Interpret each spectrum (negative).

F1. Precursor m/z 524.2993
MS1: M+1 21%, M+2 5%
40-100%: [239.2016 [C15H27O2-]]
0-10%: [124.1539 130.9406 142.8564 152.9952 242.0805 435.2460 464.2772 [C22H43NO7P-] 491.2257]
ID: lysophosphatidylcholine; LPC 15:1; C23H46NO7P; [M+HCOO]-. Retention 1.9 min. CE 30.

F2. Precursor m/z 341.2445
40-100%: [127.0511 [C5H7N2O2-] 145.0617 [C5H9N2O3-] 171.1028 [C9H15O3-] 279.2443 [C17H31N2O-]]
10-40%: [139.1124 [C9H15O-] 211.1340 [C12H19O3-] 212.2018 [C13H26NO-] 284.9752 293.2118 295.2274 311.2236]
ID: C18H33N2O4-; most likely C18H34N2O4 as [M-H]-. No structure assigned. Estimated probability 0.94. Retention 1.5 min. CE 30.
Ranked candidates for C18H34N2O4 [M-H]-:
  5-amino-5-oxo-2-(tridecanoylamino)pentanoic acid, CCCCCCCCCCCCC(=O)NC(CCC(N)=O)C(=O)O (in silico), p=0.15
  something else, p=0.85

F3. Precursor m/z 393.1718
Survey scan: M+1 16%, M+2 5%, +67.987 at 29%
40-100%: [325.1843 [C18H29O3S-]]
0-10%: [78.9586 127.0509 145.0616 223.8771 325.1517 330.1268 331.2750 349.2856 386.9671]
ID: C19H30NaO5S-; most likely C18H30O3S as [M-H+HCOONa]-. No structure assigned. Another ion of the same compound would help confirm this. Estimated probability 0.93. Retention 2.1 min. CE 30.

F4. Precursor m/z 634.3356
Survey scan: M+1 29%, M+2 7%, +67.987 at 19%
40-100%: [112.9854 [C2H2NaO4-]]
0-10%: [281.2487 [C18H33O2-] 506.3258]
ID: The ion is C28H54NNaO11P-. Another ion of the same compound would help confirm this. Estimated probability 0.98. Retention 3.4 min. CE 30.

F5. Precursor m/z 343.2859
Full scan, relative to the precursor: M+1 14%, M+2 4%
40-100%: [343.2853 [precursor]]
10-40%: [297.2436 [C18H33O3-] 325.2742 [C20H37O3-]]
0-10%: [83.9126 87.0915 87.8873 136.0598 341.2692]
ID: C20H39O4-; most likely C20H40O4 as [M-H]-. No structure assigned. Estimated probability 0.98. Retention 2.7 min. CE 30.
Ranked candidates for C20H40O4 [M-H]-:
  9-ethoxy-10-hydroxyoctadecanoic acid, CCCCCCCCC(O)C(CCCCCCCC(=O)O)OCC, p=0.07
  ethyl 10,18-dihydroxyoctadecanoate, CCOC(=O)CCCCCCCCC(O)CCCCCCCCO, p=0.05
  CC(O)C(O)CCCCCCCCCCCCCCCCC(=O)O (in silico), p=0.04
  CCCCCCCCC(OCC)C(O)CCCCCCCC(=O)O (in silico), p=0.03
  something else, p=0.81

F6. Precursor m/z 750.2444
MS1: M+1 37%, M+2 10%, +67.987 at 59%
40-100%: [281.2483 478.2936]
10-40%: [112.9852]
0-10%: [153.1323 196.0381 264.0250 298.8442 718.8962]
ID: No confident match or formula. Retention 3.8 min. CE 30.

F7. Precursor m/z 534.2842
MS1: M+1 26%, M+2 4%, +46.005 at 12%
40-100%: [152.9957 279.2330 [C18H31O2-]]
10-40%: [148.8355 277.2173 [C18H29O2-] 433.2361]
0-10%: [78.9589 148.8112 148.8170 148.8231 148.8284 148.8413 148.8471 148.8530 171.0062 340.8698 340.8937 493.3100 504.2754]
ID: The ion is C23H46NNaO9P-. Another ion of the same compound would help confirm this. Estimated probability 0.90. Retention 1.8 min. CE 30.

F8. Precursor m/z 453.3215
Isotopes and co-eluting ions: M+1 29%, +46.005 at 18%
40-100%: [407.2805 [C24H39O5-] 435.3116 [C26H43O5-]]
10-40%: [139.0069 281.2119 [C17H29O3-] 353.2335 [C20H33O5-] 417.3002 [C26H41O4-]]
0-10%: [96.9599 112.9854 117.0187 133.0140 [C4H5O5-] 171.1022 [C9H15O3-] 182.2219 313.2378 [C18H33O4-] 335.2224 [C20H31O4-] 373.3121 [C25H41O2-] 399.2911 [C26H39O3-] 443.1082 453.3226 [precursor]]
ID: C26H45O6-; most likely C26H46O6 as [M-H]-. No structure assigned. Estimated probability 0.97. Retention 1.4 min. CE 30.

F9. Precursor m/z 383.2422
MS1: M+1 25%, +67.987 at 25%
40-100%: [315.2540 [C18H35O4-]]
10-40%: [335.2207 [C18H32NaO4-] 337.2359 [C18H34NaO4-]]
0-10%: [160.8214 183.0998 193.0839 222.0877 297.2433 305.2099 [C17H30NaO3-] 307.2249 313.2389 315.1963 317.2086 319.2249 335.2415]
ID: The ion is C19H36NaO6-. Another ion of the same compound would help confirm this. Estimated probability 0.98. Retention 1.8 min. CE 30.

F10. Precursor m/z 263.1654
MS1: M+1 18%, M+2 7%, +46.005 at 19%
40-100%: [263.1653 [precursor]]
10-40%: [219.1756 [C15H23O-]]
0-10%: [114.8674 118.9097 162.1048 [C11H14O-•] 164.9599 235.1705 [C15H23O2-] 245.1541 [C16H21O2-] 255.0586 260.8436]
ID: C16H23O3-; most likely C16H24O3 as [M-H]-. No structure assigned. Estimated probability 0.91. Retention 1.3 min. CE 30.
Ranked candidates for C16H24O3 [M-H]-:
  2-(3,5-ditert-butyl-4-hydroxyphenyl)acetic acid, CC(C)(C)c1cc(CC(=O)O)cc(C(C)(C)C)c1O, p=0.19
  something else, p=0.81

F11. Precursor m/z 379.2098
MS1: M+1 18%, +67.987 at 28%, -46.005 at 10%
40-100%: [78.9588 311.2227 [C18H31O4-]]
10-40%: [139.1126 [C9H15O-] 148.8320 171.1025 [C9H15O3-] 174.9560 211.1338 [C12H19O3-] 233.1159 [C12H18NaO3-] 293.2125 [C18H29O3-] 333.2064 [C18H30NaO4-]]
0-10%: [148.8118 148.8396 148.8462 148.8529 193.0843 [C9H14NaO3-] 197.1181 [C11H17O3-] 199.1338 [C11H19O3-] 275.2015 [C18H27O2-]]
ID: The ion is C19H32NaO6-. Another ion of the same compound would help confirm this. Estimated probability 0.98. Retention 1.3 min. CE 30.

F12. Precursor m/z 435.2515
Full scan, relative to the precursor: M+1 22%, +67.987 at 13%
40-100%: [152.9957 [C3H6O5P-]]
0-10%: [78.9587 [O3P-] 83.0792 84.9782 124.8669 171.0061 [C3H8O6P-] 281.2490 [C18H33O2-] 408.6572]
ID: The ion is C21H40O7P-. Possibly formed in the source. Estimated probability 1.00. Retention 3.1 min. CE 30.

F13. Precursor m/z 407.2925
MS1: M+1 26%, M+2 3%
40-100%: [127.0512 [C5H7N2O2-] 145.0617 [C5H9N2O3-] 345.2911 [C22H37N2O-] 407.2915 [precursor]]
10-40%: [128.0352 [C5H6NO3-] 389.2810 [C23H37N2O3-]]
0-10%: [83.0612 84.0451 101.0718 [C4H9N2O-] 109.0406 [C5H5N2O-] 125.0720 235.2430 261.2227 278.2488 [C18H32NO-] 304.2645 339.1994 363.3016 [C22H39N2O2-]]
ID: The ion is C23H39N2O4-. Estimated probability 1.00. Retention 2.6 min. CE 30.

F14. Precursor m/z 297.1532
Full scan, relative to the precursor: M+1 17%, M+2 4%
40-100%: [297.1530 [precursor]]
0-10%: [183.0120 [C8H7O3S-] 184.0199 [C8H8O3S-•] 198.0354]
ID: C16H25O3S-; most likely C16H26O3S as [M-H]-. No structure assigned. Estimated probability 0.98. Retention 1.4 min. CE 30.
Ranked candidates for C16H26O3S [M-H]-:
  4-decan-3-ylbenzenesulfonic acid, CCCCCCCC(CC)c1ccc(S(=O)(=O)O)cc1, p=0.19
  4-decan-2-ylbenzenesulfonic acid, CCCCCCCCC(C)c1ccc(S(=O)(=O)O)cc1, p=0.07
  4-decylbenzenesulfonic acid, CCCCCCCCCCc1ccc(S(=O)(=O)O)cc1, p=0.05
  4-decan-5-ylbenzenesulfonic acid, CCCCCC(CCCC)c1ccc(S(=O)(=O)O)cc1, p=0.04
  C10-LAS, CCCCCCC(CCC)c1ccc(S(=O)(=O)O)cc1, p=0.04
  something else, p=0.61

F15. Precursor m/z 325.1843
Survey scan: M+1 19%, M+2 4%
40-100%: [325.1842 [precursor]]
0-10%: [183.0120 [C8H7O3S-] 184.0199 [C8H8O3S-•]]
ID: C18H29O3S-; most likely C18H30O3S as [M-H]-. No structure assigned. Estimated probability 0.99. Retention 2.1 min. CE 30.
Ranked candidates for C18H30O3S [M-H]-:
  4-dodecan-3-ylbenzenesulfonic acid, CCCCCCCCCC(CC)c1ccc(S(=O)(=O)O)cc1, p=0.17
  4-dodecan-6-ylbenzenesulfonic acid, CCCCCCC(CCCCC)c1ccc(S(=O)(=O)O)cc1, p=0.12
  4-dodecan-2-ylbenzenesulfonic acid, CCCCCCCCCCC(C)c1ccc(S(=O)(=O)O)cc1, p=0.06
  Dodecylbenzenesulfonic acid, CCCCCCCCCCCCc1ccc(S(=O)(=O)O)cc1, p=0.05
  something else, p=0.60

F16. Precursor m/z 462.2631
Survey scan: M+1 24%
40-100%: [265.2174 [C17H29O2-]]
0-10%: [167.0354 196.0380 214.0483 400.4768]
ID: Lipid: LPE 17:2 (C22H42NO7P, [M-H]-). The chain is known only by its carbons and double bonds. Retention 1.9 min. CE 30.

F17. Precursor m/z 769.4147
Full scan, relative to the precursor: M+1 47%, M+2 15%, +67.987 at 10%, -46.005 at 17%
40-100%: [112.9855 [C2F3O2-]]
10-40%: [677.4054]
0-10%: [103.0233 117.1352 135.8286 291.7413 655.4236 660.4794]
ID: The ion is C41H60F3O10-. Likely class: Benzene and substituted derivatives. Another ion of the same compound would help confirm this. Estimated probability 0.97. Retention 4.8 min. CE 30.

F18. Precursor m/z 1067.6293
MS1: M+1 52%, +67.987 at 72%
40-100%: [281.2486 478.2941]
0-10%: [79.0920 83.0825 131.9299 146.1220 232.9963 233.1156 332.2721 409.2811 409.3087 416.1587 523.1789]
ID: Unassigned. Retention 3.8 min. CE 30.

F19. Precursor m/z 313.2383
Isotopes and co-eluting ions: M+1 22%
40-100%: [201.1131 [C10H17O4-] 313.2384 [precursor]]
10-40%: [75.0086 [C2H3O3-] 129.0921 [C7H13O2-] 171.1028 [C9H15O3-] 183.1387 [C11H19O2-] 255.2340 [C16H31O2-] 277.2182 [C18H29O2-] 295.2284 [C18H31O3-]]
0-10%: [77.0873 99.0814 [C6H11O-] 127.1126 [C8H15O-] 155.1074 [C9H15O2-] 176.9008 177.8616 183.1048 195.1400 [C12H19O2-]]
ID: C18H33O4-; most likely C18H34O4 as [M-H]-. No structure assigned. Likely class: Fatty Acyls. Estimated probability 0.97. Retention 4.3 min. CE 30.

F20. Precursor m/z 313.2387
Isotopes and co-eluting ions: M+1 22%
40-100%: [201.1133 [C10H17O4-] 313.2384 [precursor]]
10-40%: [129.0917 [C7H13O2-] 171.1023 [C9H15O3-] 183.1392 [C11H19O2-] 255.2333 [C16H31O2-] 277.2168 [C18H29O2-] 295.2283 [C18H31O3-]]
0-10%: [75.0083 [C2H3O3-] 76.0140 86.9465 99.0813 [C6H11O-] 127.0763 [C7H11O2-] 155.1076 [C9H15O2-] 160.0816 195.1386 [C12H19O2-] 264.2766]
ID: C18H33O4-; most likely C18H34O4 as [M-H]-. No structure assigned. Estimated probability 0.97. Retention 3.6 min. CE 30.

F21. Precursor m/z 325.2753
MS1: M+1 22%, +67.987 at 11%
40-100%: [325.2747 [precursor]]
10-40%: [307.2639 [C20H35O2-]]
0-10%: [78.9296 108.9110 119.0629 135.8709 155.1074 [C9H15O2-] 209.1180 212.1231 283.0195 295.2642 [C19H35O2-]]
ID: The ion is C20H37O3-. Estimated probability 0.96. Retention 3.5 min. CE 30.

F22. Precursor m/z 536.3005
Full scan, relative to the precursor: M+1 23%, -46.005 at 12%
40-100%: [251.2017 [C16H27O2-]]
0-10%: [242.0802 408.7825 476.2785 [C23H43NO7P-]]
ID: The ion is C25H47NO9P-. Likely class: Glycerophospholipids. Estimated probability 0.98. Retention 1.5 min. CE 30.

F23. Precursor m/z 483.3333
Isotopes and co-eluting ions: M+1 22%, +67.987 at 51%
40-100%: [483.3329 [precursor]]
10-40%: [171.1024 [C9H15O3-] 465.3220 [C27H45O6-]]
0-10%: [88.1086 99.0893 132.1025 135.9294 142.9149 154.9395 187.0971 [C9H15O4-] 211.1339 [C12H19O3-] 242.2394 264.1950 293.2126 [C18H29O3-] 311.2228 [C18H31O4-] 313.2384 [C18H33O4-] 315.2526 [C18H35O4-] 391.1926]
ID: The ion is C27H47O7-. Estimated probability 0.96. Retention 1.8 min. CE 30.

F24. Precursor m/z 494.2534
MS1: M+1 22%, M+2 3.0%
40-100%: [152.9957 [C3H6O5P-]]
10-40%: [407.2204 [C19H36O7P-]]
0-10%: [78.9589 171.0063 [C3H8O6P-] 297.2435 [C18H33O3-]]
ID: [M-H]- of LPS 16:1, C22H42NO9P. Estimated probability 0.91. Retention 1.5 min. CE 30.

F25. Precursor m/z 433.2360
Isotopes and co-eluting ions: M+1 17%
40-100%: [152.9957 [C3H6O5P-]]
10-40%: [148.8361]
0-10%: [78.9589 [O3P-] 94.0116 96.9695 148.8097 148.8183 148.8264 148.8444 148.8526 148.8615 148.8846 171.0064 279.2334 [C18H31O2-] 304.8885 321.2208 [C16H34O4P-] 325.7705 360.9055]
ID: The ion is C21H38O7P-. Possibly formed in the source. Estimated probability 0.97. Retention 2.1 min. CE 30.

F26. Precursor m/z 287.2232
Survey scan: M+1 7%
40-100%: [287.2227 [precursor]]
0-10%: [99.0811 [C6H11O-] 115.0761 [C6H11O2-] 125.0966 [C8H13O-] 127.0761 [C7H11O2-] 129.0918 [C7H13O2-] 141.1286 [C9H17O-] 143.0710 [C7H11O3-] 145.9330 171.1387 [C10H19O2-] 175.8593 241.1831 241.2169 [C15H29O2-] 245.8885 251.2016 [C16H27O2-] 267.1975 269.2123 [C16H29O3-] 285.2069]
ID: The ion is C16H31O4-. Estimated probability 1.00. Retention 1.4 min. CE 30.

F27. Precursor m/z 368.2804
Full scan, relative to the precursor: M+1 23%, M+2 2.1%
40-100%: [104.0351 [C3H6NO3-] 306.2806 [C20H36NO-] 320.2589 [C20H34NO2-] 338.2703 [C20H36NO3-]]
10-40%: [86.9594 89.0529 187.9418 189.9863 263.2380 [C18H31O-] 264.8605 294.2797 [C19H36NO-] 295.3077 368.2814 [precursor]]
ID: C21H38NO4-; most likely C21H39NO4 as [M-H]-. No structure assigned. Estimated probability 0.96. Retention 4.1 min. CE 30.

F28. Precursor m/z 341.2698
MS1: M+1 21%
40-100%: [148.8323 229.1441 [C12H21O4-] 277.2179 [C18H29O2-] 295.2279 [C18H31O3-] 341.2695 [precursor]]
10-40%: [129.0923 [C7H13O2-] 148.8089 148.8147 148.8205 148.8262 148.8389 148.8444 148.8502 148.8561 171.1030 [C9H15O3-] 199.1332 [C11H19O3-] 211.1710 [C13H23O2-] 323.2593 [C20H35O3-]]
ID: C20H37O4-; most likely C20H38O4 as [M-H]-. No structure assigned. Estimated probability 0.98. Retention 2.1 min. CE 30.
Ranked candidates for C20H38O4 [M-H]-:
  9-ethoxy-10-hydroxyoctadec-12-enoic acid, CCCCCC=CCC(O)C(CCCCCCCC(=O)O)OCC, p=0.18
  10-ethoxy-13-hydroxyoctadec-11-enoic acid, CCCCCC(O)C=CC(CCCCCCCCC(=O)O)OCC, p=0.08
  12-ethoxy-13-hydroxyoctadec-9-enoic acid, CCCCCC(O)C(CC=CCCCCCCCC(=O)O)OCC, p=0.04
  something else, p=0.70

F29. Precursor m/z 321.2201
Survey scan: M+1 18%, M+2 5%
40-100%: [78.9589 [O3P-] 321.2201 [precursor]]
10-40%: [209.0947 [C8H18O4P-]]
0-10%: [152.0902 220.1130]
ID: C16H34O4P-; most likely C16H35O4P as [M-H]-. No structure assigned. Likely class: Organic phosphoric acids and derivatives. Estimated probability 0.97. Retention 1.9 min. CE 30.
Ranked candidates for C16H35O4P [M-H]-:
  Bis(2-ethylhexyl) phosphate, CCCCC(CC)COP(=O)(O)OCC(CC)CCCC, p=0.16
  dioctyl hydrogen phosphate, CCCCCCCCOP(=O)(O)OCCCCCCCC, p=0.08
  hexadecyl dihydrogen phosphate, CCCCCCCCCCCCCCCCOP(=O)(O)O, p=0.03
  something else, p=0.73

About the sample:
Sample origin: Helicoverpa armigera
Instrument: Thermo Fusion Tribrid Orbitrap
Material: whole larvae
Treatment: artificial diet (control)
Method: negative mode
Time: late response (48 h)
Medium: artificial diet
Sample: sample source: Late
Study: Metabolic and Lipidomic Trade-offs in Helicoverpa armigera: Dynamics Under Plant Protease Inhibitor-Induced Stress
